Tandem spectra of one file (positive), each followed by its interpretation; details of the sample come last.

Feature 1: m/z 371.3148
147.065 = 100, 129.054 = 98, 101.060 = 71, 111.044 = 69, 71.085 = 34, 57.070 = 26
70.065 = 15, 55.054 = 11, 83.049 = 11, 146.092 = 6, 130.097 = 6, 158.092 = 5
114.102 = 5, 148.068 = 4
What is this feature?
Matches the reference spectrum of Di(2-ethylhexyl) adipate. Formula C22H42O4, ion [M+H]+, structure CCCCC(CC)COC(=O)CCCCC(=O)OCC(CC)CCCC. (Fatty Acyls). It comes off at 1.5 min.
Assigned peaks: 147.065 C6H11O4+; 129.054 C6H9O3+; 111.044 C6H7O2+; 101.060 C5H9O2+; 83.049 C5H7O+; 71.085 C5H11+; 57.070 C4H9+ (*CCCC); 55.054 C4H7+

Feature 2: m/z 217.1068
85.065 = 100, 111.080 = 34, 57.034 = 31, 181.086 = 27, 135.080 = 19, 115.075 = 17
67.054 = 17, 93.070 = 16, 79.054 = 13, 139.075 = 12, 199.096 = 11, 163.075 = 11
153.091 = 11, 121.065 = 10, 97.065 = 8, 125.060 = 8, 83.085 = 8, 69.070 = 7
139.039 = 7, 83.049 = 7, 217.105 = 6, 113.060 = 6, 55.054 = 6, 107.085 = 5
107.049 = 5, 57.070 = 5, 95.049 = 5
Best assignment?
Composition C10H17O5+; not identified further. (p = 0.94). It comes off at 1.2 min.
Assigned peaks: 217.105 precursor; 199.096 C10H15O4+ (H2O lost); 181.086 C10H13O3+ (2 H2O lost); 163.075 C10H11O2+ (3 H2O lost); 153.091 C9H13O2+ (CH2O2 + H2O lost); 139.075 C8H11O2+ (C2H6O3 lost); 139.039 C7H7O3+ (C3H10O2 lost); 135.080 C9H11O+ (CH6O4 lost); 125.060 C7H9O2+ (C3H8O3 lost); 121.065 C8H9O+ (C2H8O4 lost); 115.075 C6H11O2+; 113.060 C6H9O2+; 111.080 C7H11O+; 107.085 C8H11+; 107.049 C7H7O+; 97.065 C6H9O+; 95.049 C6H7O+; 93.070 C7H9+; 85.065 C5H9O+; 83.085 C6H11+; 83.049 C5H7O+; 79.054 C6H7+; 69.070 C5H9+; 67.054 C5H7+; 57.070 C4H9+; 57.034 C3H5O+; 55.054 C4H7+

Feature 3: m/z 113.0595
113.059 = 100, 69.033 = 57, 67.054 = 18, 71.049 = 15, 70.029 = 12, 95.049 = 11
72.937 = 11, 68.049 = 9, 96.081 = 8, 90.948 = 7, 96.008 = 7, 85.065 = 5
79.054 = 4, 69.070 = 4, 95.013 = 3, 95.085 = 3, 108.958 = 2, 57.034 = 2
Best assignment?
Composition C6H9O2+; not identified further. (p = 1.00). It comes off at 1.5 min.
Ranked candidates for C6H10O3 [M+H-H2O]+: (Hydroxyethyl)methacrylate, C=C(C)C(=O)OCCO (0.14); none of these (0.86)
Assigned peaks: 113.059 precursor; 95.049 C6H7O+ (H2O lost); 85.065 C5H9O+ (CO lost); 71.049 C4H7O+ (C2H2O lost); 69.070 C5H9+ (CO2 lost); 69.033 C4H5O+ (C2H4O lost); 67.054 C5H7+ (CH2O2 lost); 57.034 C3H5O+ (C3H4O lost)

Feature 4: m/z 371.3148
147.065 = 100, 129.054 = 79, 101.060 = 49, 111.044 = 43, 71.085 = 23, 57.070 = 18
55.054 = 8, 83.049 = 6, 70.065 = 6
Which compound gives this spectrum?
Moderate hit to Di(2-ethylhexyl) adipate, C(CCC)C(CC)COC(=O)CCCCC(=O)OCC(CC)CCCC; C22H42O4 as [M+H]+. The formula is firmer than the structure. Class: Lipids and lipid-like molecules / Fatty Acyls. It comes off at 1.3 min.
Assigned peaks: 147.065 C6H11O4+; 129.054 C6H9O3+; 111.044 C6H7O2+; 101.060 C5H9O2+; 71.085 C5H11+; 57.070 C4H9+; 55.054 C4H7+

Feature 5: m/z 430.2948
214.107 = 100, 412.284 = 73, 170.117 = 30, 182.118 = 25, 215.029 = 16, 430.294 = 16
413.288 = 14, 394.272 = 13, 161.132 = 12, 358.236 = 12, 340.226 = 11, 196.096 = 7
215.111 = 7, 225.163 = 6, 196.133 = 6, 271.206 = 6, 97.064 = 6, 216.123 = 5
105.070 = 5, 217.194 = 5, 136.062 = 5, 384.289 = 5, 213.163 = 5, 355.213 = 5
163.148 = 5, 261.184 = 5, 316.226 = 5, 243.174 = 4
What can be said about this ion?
Level 2: C26H39NO4 | [M+H]+ | Oc1c(C(=O)C2C3C(C)CC(C)CC3C=CC2C2(C)OC2C)c(O)c(C(C)CC)n1C. It comes off at 1.4 min.
Assigned peaks: 430.294 precursor; 412.284 C26H38NO3+ (H2O lost); 394.272 C26H36NO2+ (2 H2O lost); 384.289 C25H38NO2+ (CH2O2 lost); 358.236 C22H32NO3+ (*C1C=CC2CC(C)CC(C)C2C1C(=O)c1c(O)c(C(C)CC)n(C)c1O); 340.226 C22H30NO2+ (C4H10O2 lost); 316.226 C20H30NO2+; 261.184 C17H25O2+ (*C(=O)C1C2C(C)CC(C)CC2C=CC1C1(C)OC1C); 243.174 C17H23O+; 225.163 C17H21+; 217.194 C16H25+; 214.107 C10H16NO4+; 213.163 C16H21+; 196.133 C11H18NO2+; 196.096 C10H14NO3+ (*C(=O)c1c(O)c(C(C)CC)n(C)c1O); 182.118 C10H16NO2+; 170.117 C9H16NO2+ (*c1c(O)c(C(C)CC)n(C)c1O); 163.148 C12H19+; 161.132 C12H17+; 105.070 C8H9+; 97.064 C6H9O+

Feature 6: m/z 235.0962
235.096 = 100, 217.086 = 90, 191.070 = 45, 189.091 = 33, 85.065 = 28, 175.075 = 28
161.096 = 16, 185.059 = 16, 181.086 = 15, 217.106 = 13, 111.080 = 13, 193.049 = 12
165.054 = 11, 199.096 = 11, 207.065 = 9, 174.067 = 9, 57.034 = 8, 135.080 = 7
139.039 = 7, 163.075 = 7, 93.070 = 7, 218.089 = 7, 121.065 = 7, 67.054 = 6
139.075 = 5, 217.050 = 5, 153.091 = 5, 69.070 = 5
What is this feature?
Composition C13H15O4+; not identified further. (p = 1.00). It comes off at 1.4 min.
Assigned peaks: 235.096 precursor; 217.086 C13H13O3+ (H2O lost); 207.065 C11H11O4+ (C2H4 lost); 193.049 C10H9O4+ (C3H6 lost); 191.070 C11H11O3+ (C2H4O lost); 189.091 C12H13O2+ (CH2O2 lost); 185.059 C12H9O2+ (CH6O2 lost); 181.086 C10H13O3+ (C3H2O lost); 175.075 C11H11O2+ (C2H4O2 lost); 174.067 C11H10O2+•; 165.054 C9H9O3+ (C4H6O lost); 163.075 C10H11O2+ (C3H4O2 lost); 161.096 C11H13O+ (C2H2O3 lost); 153.091 C9H13O2+ (C4H2O2 lost); 139.075 C8H11O2+ (C5H4O2 lost); 139.039 C7H7O3+ (C6H8O lost); 135.080 C9H11O+; 121.065 C8H9O+; 111.080 C7H11O+; 93.070 C7H9+; 85.065 C5H9O+; 69.070 C5H9+; 67.054 C5H7+; 57.034 C3H5O+

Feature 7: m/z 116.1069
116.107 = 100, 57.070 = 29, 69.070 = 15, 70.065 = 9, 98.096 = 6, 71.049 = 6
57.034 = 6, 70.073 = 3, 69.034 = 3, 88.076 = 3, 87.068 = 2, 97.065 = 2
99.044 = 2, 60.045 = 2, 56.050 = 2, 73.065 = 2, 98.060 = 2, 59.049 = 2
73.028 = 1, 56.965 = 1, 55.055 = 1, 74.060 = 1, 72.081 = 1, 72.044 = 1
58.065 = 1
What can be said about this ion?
Composition C6H14NO+; not identified further. (p = 1.00). It comes off at 1.3 min.
Assigned peaks: 116.107 precursor; 98.096 C6H12N+ (H2O lost); 88.076 C4H10NO+ (C2H4 lost); 74.060 C3H8NO+ (C3H6 lost); 73.065 C4H9O+ (C2H5N lost); 72.081 C4H10N+ (C2H4O lost); 72.044 C3H6NO+ (C3H8 lost); 71.049 C4H7O+ (C2H7N lost); 70.065 C4H8N+ (C2H6O lost); 69.070 C5H9+ (CH5NO lost); 60.045 C2H6NO+ (C4H8 lost); 59.049 C3H7O+ (C3H7N lost); 58.065 C3H8N+ (C3H6O lost); 57.070 C4H9+ (C2H5NO lost); 57.034 C3H5O+ (C3H9N lost); 56.050 C3H6N+ (C3H8O lost); 55.055 C4H7+ (C2H7NO lost)

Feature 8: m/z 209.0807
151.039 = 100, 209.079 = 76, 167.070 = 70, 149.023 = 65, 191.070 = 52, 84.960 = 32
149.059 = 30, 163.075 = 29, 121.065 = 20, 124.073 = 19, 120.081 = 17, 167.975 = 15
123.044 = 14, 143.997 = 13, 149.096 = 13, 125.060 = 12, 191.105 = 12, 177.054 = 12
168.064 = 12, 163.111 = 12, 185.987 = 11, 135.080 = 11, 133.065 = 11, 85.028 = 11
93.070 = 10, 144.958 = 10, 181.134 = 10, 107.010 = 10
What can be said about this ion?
Level 4: C11H13O4+. It comes off at 1.4 min.
Assigned peaks: 209.079 precursor; 191.070 C11H11O3+ (H2O lost); 177.054 C10H9O3+ (CH4O lost); 167.070 C9H11O3+ (C2H2O lost); 163.075 C10H11O2+ (CH2O2 lost); 151.039 C8H7O3+ (C3H6O lost); 149.059 C9H9O2+ (C2H4O2 lost); 149.023 C8H5O3+ (C3H8O lost); 135.080 C9H11O+ (C2H2O3 lost); 133.065 C9H9O+ (C2H4O3 lost); 125.060 C7H9O2+ (C4H4O2 lost); 123.044 C7H7O2+ (C4H6O2 lost); 121.065 C8H9O+ (C3H4O3 lost); 93.070 C7H9+; 85.028 C4H5O2+

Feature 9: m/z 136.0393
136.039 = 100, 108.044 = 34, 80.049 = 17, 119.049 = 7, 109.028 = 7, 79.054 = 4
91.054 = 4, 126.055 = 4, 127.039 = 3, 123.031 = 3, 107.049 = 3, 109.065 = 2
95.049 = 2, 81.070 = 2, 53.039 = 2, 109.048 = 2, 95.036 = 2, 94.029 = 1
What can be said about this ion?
Composition C7H6NO2+; not identified further. (p = 0.99). It comes off at 1.1 min.
Ranked candidates for C7H7NO3 [M+H-H2O]+: 5-Aminosalicylic acid, Nc1ccc(O)c(C(=O)O)c1 (0.36); 3-Hydroxyanthranilic acid, Nc1c(O)cccc1C(=O)O (0.12); 2-Amino-5-hydroxybenzoic acid, Nc1ccc(O)cc1C(=O)O (0.06); 3-amino-4-hydroxybenzoic acid, Nc1cc(C(=O)O)ccc1O (0.04); 3-aminosalicylic acid, Nc1cccc(C(=O)O)c1O (0.04); none of these (0.38)
Assigned peaks: 136.039 precursor; 109.028 C6H5O2+ (HCN lost); 108.044 C6H6NO+ (CO lost); 94.029 C5H4NO+ (C2H2O lost); 80.049 C5H6N+ (C2O2 lost); 53.039 C4H5+ (C3HNO2 lost)

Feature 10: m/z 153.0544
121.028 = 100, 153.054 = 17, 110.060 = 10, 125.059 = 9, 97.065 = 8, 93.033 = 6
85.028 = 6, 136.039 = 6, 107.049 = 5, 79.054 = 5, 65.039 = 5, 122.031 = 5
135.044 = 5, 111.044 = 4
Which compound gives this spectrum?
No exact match. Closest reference: Vanillylmandelic acid, COc1cc(C(O)C(=O)O)ccc1O ([M+H-H2O]+ 181.0495), shifted by -27.9949 (-CO). That gives C8H9O3+. Treat the relationship as a lead only. It comes off at 1.3 min.
Assigned peaks: 153.054 precursor; 125.059 C7H9O2+ (CO lost); 121.028 C7H5O2+ (CH4O lost); 111.044 C6H7O2+ (C2H2O lost); 97.065 C6H9O+ (C2O2 lost); 93.033 C6H5O+ (C2H4O2 lost); 65.039 C5H5+ (C3H4O3 lost)

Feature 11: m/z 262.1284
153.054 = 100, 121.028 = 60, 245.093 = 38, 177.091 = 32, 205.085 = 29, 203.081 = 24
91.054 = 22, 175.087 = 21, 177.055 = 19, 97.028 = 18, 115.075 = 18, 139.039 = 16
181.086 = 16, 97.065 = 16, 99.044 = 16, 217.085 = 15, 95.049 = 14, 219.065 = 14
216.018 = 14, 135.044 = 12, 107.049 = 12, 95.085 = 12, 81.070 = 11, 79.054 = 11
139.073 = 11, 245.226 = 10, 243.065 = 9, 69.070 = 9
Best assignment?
Likely formula C11H16O6 ([M+NH4]+, ion C11H20NO6+). (p = 0.94). It comes off at 1.4 min.
Assigned peaks: 181.086 C10H13O3+ (CH7NO3 lost); 177.055 C10H9O3+ (CH11NO3 lost); 153.054 C8H9O3+; 139.039 C7H7O3+; 135.044 C8H7O2+; 121.028 C7H5O2+; 115.075 C6H11O2+; 107.049 C7H7O+; 99.044 C5H7O2+; 97.065 C6H9O+; 97.028 C5H5O2+; 95.085 C7H11+; 95.049 C6H7O+; 91.054 C7H7+; 81.070 C6H9+; 79.054 C6H7+; 69.070 C5H9+

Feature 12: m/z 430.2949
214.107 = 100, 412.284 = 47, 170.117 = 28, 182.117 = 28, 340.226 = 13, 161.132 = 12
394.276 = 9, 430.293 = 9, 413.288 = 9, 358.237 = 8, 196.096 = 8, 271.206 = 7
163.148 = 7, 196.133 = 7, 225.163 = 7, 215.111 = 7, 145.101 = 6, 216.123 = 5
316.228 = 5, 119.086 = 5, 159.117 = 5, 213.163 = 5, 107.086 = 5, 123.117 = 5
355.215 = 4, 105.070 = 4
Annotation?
[M+H]+ of C26H39NO4; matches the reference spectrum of CCC(C)c1c(O)c(C(=O)C2C3C(C)CC(C)CC3C=CC2C2(C)OC2C)c(O)n1C. It comes off at 1.2 min.
Assigned peaks: 430.293 precursor; 412.284 C26H38NO3+ (H2O lost); 358.237 C22H32NO3+ (*C1C=CC2CC(C)CC(C)C2C1C(=O)c1c(O)c(C(C)CC)n(C)c1O); 340.226 C22H30NO2+ (C4H10O2 lost); 316.228 C20H30NO2+; 225.163 C17H21+; 214.107 C10H16NO4+; 213.163 C16H21+; 196.133 C11H18NO2+; 196.096 C10H14NO3+ (*C(=O)c1c(O)c(C(C)CC)n(C)c1O); 182.117 C10H16NO2+; 170.117 C9H16NO2+ (*c1c(O)c(C(C)CC)n(C)c1O); 163.148 C12H19+; 161.132 C12H17+; 159.117 C12H15+; 145.101 C11H13+; 119.086 C9H11+; 107.086 C8H11+; 105.070 C8H9+

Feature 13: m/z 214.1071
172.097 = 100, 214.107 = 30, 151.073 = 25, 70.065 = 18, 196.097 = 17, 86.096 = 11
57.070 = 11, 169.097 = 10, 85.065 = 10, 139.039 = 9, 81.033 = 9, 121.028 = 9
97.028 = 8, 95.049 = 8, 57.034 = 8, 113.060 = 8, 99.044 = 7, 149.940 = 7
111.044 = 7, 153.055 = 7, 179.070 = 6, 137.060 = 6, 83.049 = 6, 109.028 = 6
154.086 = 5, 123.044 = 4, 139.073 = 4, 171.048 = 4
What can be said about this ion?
Composition C10H16NO4+; not identified further. (p = 0.99). It comes off at 1.4 min.
Assigned peaks: 214.107 precursor; 196.097 C10H14NO3+ (H2O lost); 179.070 C10H11O3+ (H2O + NH3 lost); 172.097 C8H14NO3+ (C2H2O lost); 154.086 C8H12NO2+ (C2H4O2 lost); 153.055 C8H9O3+ (C2H7NO lost); 139.039 C7H7O3+ (C3H9NO lost); 137.060 C8H9O2+ (C2H7NO2 lost); 123.044 C7H7O2+ (C3H9NO2 lost); 121.028 C7H5O2+ (C3H11NO2 lost); 113.060 C6H9O2+; 111.044 C6H7O2+; 109.028 C6H5O2+; 99.044 C5H7O2+; 97.028 C5H5O2+; 95.049 C6H7O+; 86.096 C5H12N+; 85.065 C5H9O+; 83.049 C5H7O+; 81.033 C5H5O+; 70.065 C4H8N+; 57.070 C4H9+; 57.034 C3H5O+

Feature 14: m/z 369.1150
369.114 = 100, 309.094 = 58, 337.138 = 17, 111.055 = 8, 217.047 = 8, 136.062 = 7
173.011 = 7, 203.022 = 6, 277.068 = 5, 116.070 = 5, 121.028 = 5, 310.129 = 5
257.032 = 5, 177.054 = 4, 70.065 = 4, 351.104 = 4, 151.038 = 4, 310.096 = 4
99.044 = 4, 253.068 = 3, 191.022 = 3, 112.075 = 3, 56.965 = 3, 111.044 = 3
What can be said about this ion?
Likely formula C15H22O9 ([M+Na]+, ion C15H22NaO9+). (p = 0.95). It comes off at 1.2 min.
Assigned peaks: 369.114 precursor; 351.104 C15H20NaO8+ (H2O lost); 309.094 C13H18NaO7+ (C2H4O2 lost); 277.068 C12H14NaO6+ (C3H8O3 lost); 253.068 C10H14NaO6+; 217.047 C10H10NaO4+; 177.054 C10H9O3+; 151.038 C8H7O3+; 121.028 C7H5O2+; 111.044 C6H7O2+; 99.044 C5H7O2+

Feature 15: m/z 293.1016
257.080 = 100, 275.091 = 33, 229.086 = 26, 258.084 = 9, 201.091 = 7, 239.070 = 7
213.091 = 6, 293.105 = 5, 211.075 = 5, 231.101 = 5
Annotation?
Level 3: C15H16O6 | [M+H]+ | Altenuene or isomer | COc1cc(O)c2c(c1)C1=CC(O)C(O)CC1(C)OC2=O. Compound class: Benzopyrans. It comes off at 1.4 min.
Assigned peaks: 293.105 precursor; 275.091 C15H15O5+ (H2O lost); 257.080 C15H13O4+ (2 H2O lost); 239.070 C15H11O3+ (3 H2O lost); 231.101 C14H15O3+ (CH2O3 lost); 229.086 C14H13O3+ (CH2O2 + H2O lost); 213.091 C14H13O2+ (CH4O4 lost); 211.075 C14H11O2+ (CH6O4 lost); 201.091 C13H13O2+ (C2H4O4 lost)

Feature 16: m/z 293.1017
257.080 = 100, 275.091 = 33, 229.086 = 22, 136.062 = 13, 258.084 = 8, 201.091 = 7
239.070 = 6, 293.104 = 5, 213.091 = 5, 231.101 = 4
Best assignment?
C15H16O6, [M+H]+: Altenuene or an isomer (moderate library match). COc1cc(O)c2c(c1)C1=CC(O)C(O)CC1(C)OC2=O. Class: Organoheterocyclic compounds / Benzopyrans. It comes off at 1.2 min.
Assigned peaks: 293.104 precursor; 275.091 C15H15O5+ (H2O lost); 257.080 C15H13O4+ (2 H2O lost); 239.070 C15H11O3+ (3 H2O lost); 231.101 C14H15O3+ (CH2O3 lost); 229.086 C14H13O3+ (CH2O2 + H2O lost); 213.091 C14H13O2+ (CH4O4 lost); 201.091 C13H13O2+ (C2H4O4 lost)

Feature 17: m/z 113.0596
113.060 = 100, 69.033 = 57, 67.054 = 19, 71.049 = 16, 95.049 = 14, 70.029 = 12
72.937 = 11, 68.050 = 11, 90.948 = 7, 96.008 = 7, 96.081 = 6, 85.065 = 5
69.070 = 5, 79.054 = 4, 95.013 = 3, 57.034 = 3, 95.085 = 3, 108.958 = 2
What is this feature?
Composition C6H9O2+; not identified further. (p = 1.00). It comes off at 1.3 min.
Ranked candidates for C6H10O3 [M+H-H2O]+: (Hydroxyethyl)methacrylate, C=C(C)C(=O)OCCO (0.14); none of these (0.86)
Assigned peaks: 113.060 precursor; 95.049 C6H7O+ (H2O lost); 85.065 C5H9O+ (CO lost); 71.049 C4H7O+ (C2H2O lost); 69.070 C5H9+ (CO2 lost); 69.033 C4H5O+ (C2H4O lost); 67.054 C5H7+ (CH2O2 lost); 57.034 C3H5O+ (C3H4O lost)

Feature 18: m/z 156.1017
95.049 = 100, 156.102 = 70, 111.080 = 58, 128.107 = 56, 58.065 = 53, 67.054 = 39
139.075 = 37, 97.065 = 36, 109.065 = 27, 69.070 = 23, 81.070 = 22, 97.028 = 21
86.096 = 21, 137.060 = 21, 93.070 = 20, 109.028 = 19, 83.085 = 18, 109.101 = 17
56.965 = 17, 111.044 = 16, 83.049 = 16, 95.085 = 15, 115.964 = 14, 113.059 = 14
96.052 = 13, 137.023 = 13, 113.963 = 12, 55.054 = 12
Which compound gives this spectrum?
Composition C8H14NO2+; not identified further. (p = 1.00). It comes off at 1.4 min.
Assigned peaks: 156.102 precursor; 139.075 C8H11O2+ (NH3 lost); 113.059 C6H9O2+ (C2H5N lost); 111.080 C7H11O+ (CH3NO lost); 111.044 C6H7O2+ (C2H7N lost); 109.065 C7H9O+ (CH5NO lost); 97.065 C6H9O+ (C2H5NO lost); 97.028 C5H5O2+ (C3H9N lost); 95.085 C7H11+ (CH3NO2 lost); 95.049 C6H7O+ (C2H7NO lost); 93.070 C7H9+ (CH5NO2 lost); 83.085 C6H11+ (C2H3NO2 lost); 83.049 C5H7O+ (C3H7NO lost); 81.070 C6H9+ (C2H5NO2 lost); 69.070 C5H9+ (C3H5NO2 lost); 67.054 C5H7+ (C3H7NO2 lost); 55.054 C4H7+

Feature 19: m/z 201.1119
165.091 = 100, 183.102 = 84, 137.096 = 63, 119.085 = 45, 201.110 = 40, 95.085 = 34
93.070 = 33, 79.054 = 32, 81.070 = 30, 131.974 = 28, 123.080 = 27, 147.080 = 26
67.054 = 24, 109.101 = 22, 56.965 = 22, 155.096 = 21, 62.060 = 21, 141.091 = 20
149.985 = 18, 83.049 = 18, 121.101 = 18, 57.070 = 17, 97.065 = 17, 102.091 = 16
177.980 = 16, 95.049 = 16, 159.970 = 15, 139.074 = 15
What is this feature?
Composition C10H17O4+; not identified further. (p = 1.00). It comes off at 1.5 min.
Assigned peaks: 201.110 precursor; 183.102 C10H15O3+ (H2O lost); 165.091 C10H13O2+ (2 H2O lost); 147.080 C10H11O+ (3 H2O lost); 141.091 C8H13O2+ (C2H4O2 lost); 137.096 C9H13O+ (CH2O2 + H2O lost); 123.080 C8H11O+ (C2H6O3 lost); 119.085 C9H11+ (CH6O4 lost); 109.101 C8H13+ (C2H4O4 lost); 97.065 C6H9O+; 95.085 C7H11+; 95.049 C6H7O+; 93.070 C7H9+; 83.049 C5H7O+; 81.070 C6H9+; 79.054 C6H7+; 67.054 C5H7+; 57.070 C4H9+

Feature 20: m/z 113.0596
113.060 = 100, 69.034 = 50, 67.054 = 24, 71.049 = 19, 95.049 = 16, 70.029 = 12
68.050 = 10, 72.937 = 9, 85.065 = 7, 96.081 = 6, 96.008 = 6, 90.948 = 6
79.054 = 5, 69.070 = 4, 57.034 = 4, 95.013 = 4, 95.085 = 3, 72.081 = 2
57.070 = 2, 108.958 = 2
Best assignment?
Composition C6H9O2+; not identified further. (p = 1.00). It comes off at 1.1 min.
Ranked candidates for C6H10O3 [M+H-H2O]+: (Hydroxyethyl)methacrylate, C=C(C)C(=O)OCCO (0.14); none of these (0.86)
Assigned peaks: 113.060 precursor; 95.049 C6H7O+ (H2O lost); 85.065 C5H9O+ (CO lost); 71.049 C4H7O+ (C2H2O lost); 69.070 C5H9+ (CO2 lost); 69.034 C4H5O+ (C2H4O lost); 67.054 C5H7+ (CH2O2 lost); 57.070 C4H9+ (C2O2 lost); 57.034 C3H5O+ (C3H4O lost)

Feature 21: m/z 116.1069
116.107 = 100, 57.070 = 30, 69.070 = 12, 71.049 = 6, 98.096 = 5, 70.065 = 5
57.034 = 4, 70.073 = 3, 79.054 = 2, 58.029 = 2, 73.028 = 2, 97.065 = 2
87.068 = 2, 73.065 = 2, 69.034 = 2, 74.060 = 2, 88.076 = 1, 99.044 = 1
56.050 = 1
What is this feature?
Composition C6H14NO+; not identified further. (p = 1.00). It comes off at 1.1 min.
Assigned peaks: 116.107 precursor; 98.096 C6H12N+ (H2O lost); 88.076 C4H10NO+ (C2H4 lost); 74.060 C3H8NO+ (C3H6 lost); 73.065 C4H9O+ (C2H5N lost); 71.049 C4H7O+ (C2H7N lost); 70.065 C4H8N+ (C2H6O lost); 69.070 C5H9+ (CH5NO lost); 58.029 C2H4NO+ (C4H10 lost); 57.070 C4H9+ (C2H5NO lost); 57.034 C3H5O+ (C3H9N lost); 56.050 C3H6N+ (C3H8O lost)

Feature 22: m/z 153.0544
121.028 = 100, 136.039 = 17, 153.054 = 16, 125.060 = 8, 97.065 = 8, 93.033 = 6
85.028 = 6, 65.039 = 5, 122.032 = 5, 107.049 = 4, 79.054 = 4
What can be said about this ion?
Composition C8H9O3+; not identified further. (p = 1.00). It comes off at 1.1 min.
Assigned peaks: 153.054 precursor; 125.060 C7H9O2+ (CO lost); 121.028 C7H5O2+ (CH4O lost); 107.049 C7H7O+ (CH2O2 lost); 97.065 C6H9O+ (C2O2 lost); 93.033 C6H5O+ (C2H4O2 lost); 85.028 C4H5O2+ (C4H4O lost); 79.054 C6H7+ (C2H2O3 lost); 65.039 C5H5+ (C3H4O3 lost)

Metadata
Sample origin: Alternaria
Acquired on: Q Exactive
Study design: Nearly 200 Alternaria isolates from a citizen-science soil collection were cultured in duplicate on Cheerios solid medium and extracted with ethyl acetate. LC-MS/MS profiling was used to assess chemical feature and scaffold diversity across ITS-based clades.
Time: 3 weeks
Material: fungal culture extract
Extract: ethyl acetate
Method: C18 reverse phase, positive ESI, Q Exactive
Project: Chemical and Genetic Fungal Diversity
